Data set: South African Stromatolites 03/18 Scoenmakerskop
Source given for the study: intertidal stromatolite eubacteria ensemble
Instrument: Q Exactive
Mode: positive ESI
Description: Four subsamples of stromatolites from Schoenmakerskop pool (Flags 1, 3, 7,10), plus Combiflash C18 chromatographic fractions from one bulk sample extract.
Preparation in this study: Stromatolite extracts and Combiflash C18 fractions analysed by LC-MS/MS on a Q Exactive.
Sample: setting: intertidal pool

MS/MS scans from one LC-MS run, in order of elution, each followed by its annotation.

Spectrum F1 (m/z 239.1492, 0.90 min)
large (above 40% of base peak): 89.0599 [C4H9O2+] 133.0862 [C6H13O3+]
medium (10-40%): 239.1491 [precursor]
Assignment: Ion formula C10H23O6+; adduct and structure open. Class: Organooxygen compounds. Possibly formed in the source.

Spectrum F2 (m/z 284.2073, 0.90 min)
large (above 40% of base peak): 239.1492 [C10H23O6+] 133.0860 [C6H13O3+] 89.0598 [C4H9O2+]
small (below 10%): 177.1124 151.0966 [C6H15O4+]
Assignment: Ion C12H30NO6+, likely [M+NH4]+ of C12H26O6; structure open.
Chance of each structure for C12H26O6 [M+NH4]+: 3,6,9,12,15-Pentaoxaheptadecan-1-ol, CCOCCOCCOCCOCCOCCO: 0.51 | not listed: 0.49

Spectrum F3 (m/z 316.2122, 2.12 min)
large (above 40% of base peak): 102.0915 [C5H12NO+] 316.2123 [precursor]
medium (10-40%): 123.1170 [C9H15+]
small (below 10%): 81.0701 [C6H9+]
Assignment: Ion C16H30NO5+, likely [M+H]+ of C16H29NO5; structure open. Class: Fatty Acyls.
Chance of each structure for C16H29NO5 [M+H]+: COC(=O)CCC(=O)OCCN1C(C)(C)CC(O)CC1(C)C: 0.11 | CC1(C)CC(OC(=O)CCCC(=O)O)CC(C)(C)N1CCO (in silico): 0.03 | COC(=O)CCC(=O)OC1CC(C)(C)N(CCO)C(C)(C)C1 (in silico): 0.03 | not listed: 0.83

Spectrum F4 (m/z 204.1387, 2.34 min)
large (above 40% of base peak): 204.1387 [precursor]
medium (10-40%): 121.0650 [C8H9O+] 84.0810 [C5H10N+]
small (below 10%): 107.0494 [C7H7O+] 139.9823 98.0965 [C6H12N+] 109.0653 [C7H9O+] 123.0804 [C8H11O+] 169.0863 84.9599 110.0965 [C7H12N+] 187.0963 142.0860 141.0913
Assignment: Ion formula C13H18NO+; adduct and structure open.

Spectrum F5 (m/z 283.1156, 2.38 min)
large (above 40% of base peak): 283.1159 [precursor] 265.1053 [C12H18NaO5+]
medium (10-40%): 265.1414
small (below 10%): 225.0741 [C9H14NaO5+] 166.0600 193.0841 [C9H14NaO3+] 247.0945
Assignment: Ion C12H20NaO6+, likely [M+Na]+ of C12H20O6; structure open.

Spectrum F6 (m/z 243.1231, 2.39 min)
large (above 40% of base peak): 97.0649 [C6H9O+] 211.0969 [C11H15O4+]
medium (10-40%): 169.0863 [C9H13O3+] 185.0809 [C9H13O4+] 95.0857 [C7H11+] 167.0705 [C9H11O3+]
small (below 10%): 129.0184 [C5H5O4+] 165.0912 [C10H13O2+] 229.1078 [C11H17O5+] 123.0807 [C8H11O+] 137.0964 [C9H13O+] 99.0441 [C5H7O2+] 243.1214 [precursor] 129.0911 [C7H13O2+] 105.0698 [C8H9+] 113.0961 [C7H13O+] 107.0858 [C8H11+] 109.0650 [C7H9O+]
Assignment: Ion formula C12H19O5+; adduct and structure open.

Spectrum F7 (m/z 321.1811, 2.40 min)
large (above 40% of base peak): 321.1814 [precursor] 289.1552 [C16H21N2O3+]
medium (10-40%): 261.1603 [C15H21N2O2+] 258.1368 [C15H18N2O2+•]
small (below 10%): 257.1289 [C15H17N2O2+] 229.1337 [C14H17N2O+]
Assignment: Tentative composition C17H25N2O4+.

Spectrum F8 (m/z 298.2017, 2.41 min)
large (above 40% of base peak): 216.1236 [C10H18NO4+]
medium (10-40%): 159.0655 [C7H11O4+] 298.2018 [precursor]
small (below 10%): 102.0915 [C5H12NO+] 84.0811 [C5H10N+] 115.0393 [C5H7O3+]
Assignment: Ion formula C16H28NO4+; adduct and structure open.

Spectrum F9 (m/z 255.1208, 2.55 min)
large (above 40% of base peak): 255.1203 [precursor]
medium (10-40%): 223.0944 [C10H16NaO4+] 237.1102 [C11H18NaO4+]
small (below 10%): 163.0731 [C8H12NaO2+] 213.9239 197.0790 [C8H14NaO4+] 179.0694 123.0812 [C8H11O+] 177.0894 [C9H14NaO2+] 137.0972 [C9H13O+] 101.0606 [C5H9O2+]
Assignment: Ion C11H20NaO5+, likely [M+Na]+ of C11H20O5; structure open.

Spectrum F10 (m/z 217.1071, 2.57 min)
large (above 40% of base peak): 155.0705 [C8H11O3+] 173.0811 [C8H13O4+] 217.1073 [precursor] 111.0443 [C6H7O2+]
medium (10-40%): 83.0494 [C5H7O+] 129.0547 [C6H9O3+] 101.0598 [C5H9O2+] 89.0599 [C4H9O2+]
small (below 10%): 199.0965 [C10H15O4+] 127.0756 [C7H11O2+]
Assignment: Ion formula C10H17O5+; adduct and structure open.

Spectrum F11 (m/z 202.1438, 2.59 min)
large (above 40% of base peak): 167.1069 [C10H15O2+]
medium (10-40%): 149.0963 [C10H13O+] 107.0857 [C8H11+] 121.1013 [C9H13+] 185.1175 [C10H17O3+]
small (below 10%): 109.0649 [C7H9O+] 139.1118 [C9H15O+]
Assignment: Ion C10H20NO3+, likely [M+NH4]+ of C10H16O3; structure open. Class: Lactones.
Chance of each structure for C10H16O3 [M+NH4]+: CC(=O)CCCCC1CCC(=O)O1 (in silico): 0.17 | CC(=O)CCC1CC(=O)OC1(C)C: 0.03 | 6,6-dimethyl-5-(2-oxopropyl)oxan-2-one, CC(=O)CC1CCC(=O)OC1(C)C: 0.03 | not listed: 0.77

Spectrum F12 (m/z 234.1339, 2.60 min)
large (above 40% of base peak): 217.1073 [C10H17O5+] 173.0810 [C8H13O4+]
medium (10-40%): 155.0704 [C8H11O3+] 111.0441 [C6H7O2+]
small (below 10%): 199.0966 [C10H15O4+] 129.0547 [C6H9O3+] 101.0598 [C5H9O2+]
Assignment: Ion formula C10H20NO5+; adduct and structure open.

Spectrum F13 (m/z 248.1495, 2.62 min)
large (above 40% of base peak): 155.0704 [C8H11O3+] 213.1124 [C11H17O4+]
medium (10-40%): 109.0649 [C7H9O+] 163.0755 [C10H11O2+] 153.0912 [C9H13O2+]
small (below 10%): 171.1018 [C9H15O3+] 111.0806 [C7H11O+] 195.1018 [C11H15O3+] 127.0754 [C7H11O2+] 93.0700 [C7H9+]
Assignment: Ion C11H22NO5+, likely [M+NH4]+ of C11H18O5; structure open.

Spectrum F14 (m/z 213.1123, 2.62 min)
large (above 40% of base peak): 155.0705 [C8H11O3+] 111.0806 [C7H11O+] 163.0756 [C10H11O2+] 109.0650 [C7H9O+]
medium (10-40%): 127.0755 [C7H11O2+] 93.0701 [C7H9+] 135.0806 [C9H11O+] 153.0912 [C9H13O2+] 107.0857 [C8H11+] 95.0493 [C6H7O+] 171.1016 [C9H15O3+] 97.0650 [C6H9O+] 195.1019 [C11H15O3+] 125.0962 [C8H13O+]
small (below 10%): 91.0544 [C7H7+] 139.0755 [C8H11O2+] 123.0441 [C7H7O2+] 121.0650 [C8H9O+] 83.0857 [C6H11+]
Assignment: Ion formula C11H17O4+; adduct and structure open.

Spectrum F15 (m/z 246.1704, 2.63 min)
large (above 40% of base peak): 211.1331 [C12H19O3+] 147.1170 [C11H15+] 151.1119 [C10H15O+] 101.0598 [C5H9O2+]
medium (10-40%): 193.1225 [C12H17O2+] 119.0857 [C9H11+] 113.0598 [C6H9O2+] 175.1120 [C12H15O+]
small (below 10%): 169.1224 [C10H17O2+] 123.1168 [C9H15+] 165.1274 [C11H17O+] 229.1438 [C12H21O4+] 107.0856 [C8H11+]
Assignment: Ion formula C12H24NO4+; adduct and structure open.

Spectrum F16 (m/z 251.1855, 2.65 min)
large (above 40% of base peak): 117.0912 [C6H13O2+]
medium (10-40%): 193.0838 251.1849 [precursor] 175.1331 [C9H19O3+]
small (below 10%): 99.0805 [C6H11O+] 115.0756 [C6H11O2+]
Assignment: Ion formula C12H27O5+; adduct and structure open. Class: Organooxygen compounds.

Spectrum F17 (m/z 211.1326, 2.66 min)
large (above 40% of base peak): 151.1120 [C10H15O+] 147.1171 [C11H15+]
medium (10-40%): 149.0601 193.1228 [C12H17O2+] 119.0857 [C9H11+] 211.1317 [precursor] 105.0338 175.1116 [C12H15O+] 123.1169 [C9H15+] 107.0857 [C8H11+] 123.0808 [C8H11O+] 165.1276 [C11H17O+]
small (below 10%): 121.1016 [C9H13+] 125.0600 95.0855 [C7H11+] 97.0649 [C6H9O+] 109.1014 [C8H13+] 115.0757
Assignment: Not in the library, but it fragments like Methyl jasmonate (CCC=CCC1C(=O)CCC1CC(=O)OC) offset by -14.0157 = -CH2. Likely C12H18O3, observed as [M+H]+. The scaffold is a hypothesis. Co-elutes with F15, which gives this ion as a fragment: possibly formed in the source.

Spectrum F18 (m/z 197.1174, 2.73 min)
large (above 40% of base peak): 179.1065 [C11H15O2+] 197.1170 [precursor] 135.1166 [C10H15+]
medium (10-40%): 107.0854 [C8H11+] 133.1011 [C10H13+] 161.0960 [C11H13O+]
small (below 10%): 93.0698 [C7H9+] 105.0698 [C8H9+] 151.1117 [C10H15O+]
Assignment: C11H16O3, seen as [M+H]+. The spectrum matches Loliolide, OC1CC(C)(C)C2=CC(=O)OC2(C)C1 (MSI level 2).

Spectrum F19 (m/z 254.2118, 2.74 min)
large (above 40% of base peak): 254.2117 [precursor]
medium (10-40%): 142.1590 [C9H20N+] 86.0967 [C5H12N+]
small (below 10%): 100.1122 [C6H14N+] 124.0760 [C7H10NO+] 198.1487 [C11H20NO2+] 180.1382 [C11H18NO+] 117.9041 95.9658
Assignment: Ion formula C15H28NO2+; adduct and structure open.

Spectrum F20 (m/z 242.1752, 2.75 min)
large (above 40% of base peak): 197.1174 [C11H17O3+]
medium (10-40%): 242.1754 [precursor] 179.1069 [C11H15O2+] 135.1172 [C10H15+]
small (below 10%): 107.0854 [C8H11+] 161.0969 [C11H13O+]
Assignment: Tentative composition C13H24NO3+.

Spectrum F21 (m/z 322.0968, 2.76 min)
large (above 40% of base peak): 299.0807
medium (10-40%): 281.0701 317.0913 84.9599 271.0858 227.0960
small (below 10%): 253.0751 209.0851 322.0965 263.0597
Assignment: Unassigned.

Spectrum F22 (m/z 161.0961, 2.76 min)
large (above 40% of base peak): 133.1013 [C10H13+] 161.0963 [precursor] 105.0701 [C8H9+]
medium (10-40%): 91.0546 [C7H7+] 138.0344
small (below 10%): 133.0652 [C9H9O+] 131.0855 [C10H11+] 119.0855 [C9H11+]
Assignment: Ion formula C11H13O+; adduct and structure open. Possibly formed in the source.

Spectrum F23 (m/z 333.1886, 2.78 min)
large (above 40% of base peak): 163.0729 [C6H7N6+] 225.1098
medium (10-40%): 195.0990 165.0885 [C6H9N6+] 239.1254 [C9H15N6O2+] 177.0885 [C7H9N6+]
small (below 10%): 207.0987 [C7H15N2O5+]
Assignment: Ion C12H25N6O5+, likely [M+H]+ of C12H24N6O5; structure open.
Chance of each structure for C12H24N6O5 [M+H]+: COCN(COC)c1nc(NCO)nc(N(COC)COC)n1: 0.47 | COCNc1nc(N(CO)COC)nc(N(COC)COC)n1: 0.30 | not listed: 0.23

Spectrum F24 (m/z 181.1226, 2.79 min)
large (above 40% of base peak): 83.0858 [C6H11+] 163.1120 [C11H15O+] 123.0806 [C8H11O+] 125.0599 [C7H9O2+] 181.1226 [precursor]
medium (10-40%): 135.1170 [C10H15+] 121.1014 [C9H13+] 145.1013 [C11H13+] 95.0857 [C7H11+] 83.0494 [C5H7O+] 97.0650 [C6H9O+] 93.0700 [C7H9+] 153.1276 [C10H17O+] 107.0858 [C8H11+] 99.0443 [C5H7O2+] 95.0492 [C6H7O+] 140.0683 81.0702 [C6H9+] 105.0701 [C8H9+]
small (below 10%): 109.1015 [C8H13+] 111.9687 139.1117 [C9H15O+]
Assignment: Ion C11H17O2+, likely [M+H]+ of C11H16O2; structure open.

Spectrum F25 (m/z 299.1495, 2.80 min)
large (above 40% of base peak): 135.0806 [C9H11O+] 107.0857 [C8H11+] 129.0547 [C6H9O3+]
medium (10-40%): 83.0494 [C5H7O+] 111.0442 [C6H7O2+] 147.0654 [C6H11O4+] 85.0286 [C4H5O2+] 165.0761 [C6H13O5+]
small (below 10%): 103.0392 [C4H7O3+] 87.0443 [C4H7O2+] 99.0443 [C5H7O2+] 119.0857 [C9H11+]
Assignment: Ion C15H23O6+, likely [M+H]+ of C15H22O6; structure open.
Chance of each structure for C15H22O6 [M+H]+: Cc1ccc(C2OCC(O)C(C(O)C(O)CO)O2)cc1C: 0.17 | Cc1ccc(C2OC(CO)C(O)C(C(O)CO)O2)cc1C: 0.08 | Cc1ccc(C2OCC(O)C(C(O)C(O)CO)O2)c(C)c1: 0.06 | not listed: 0.69
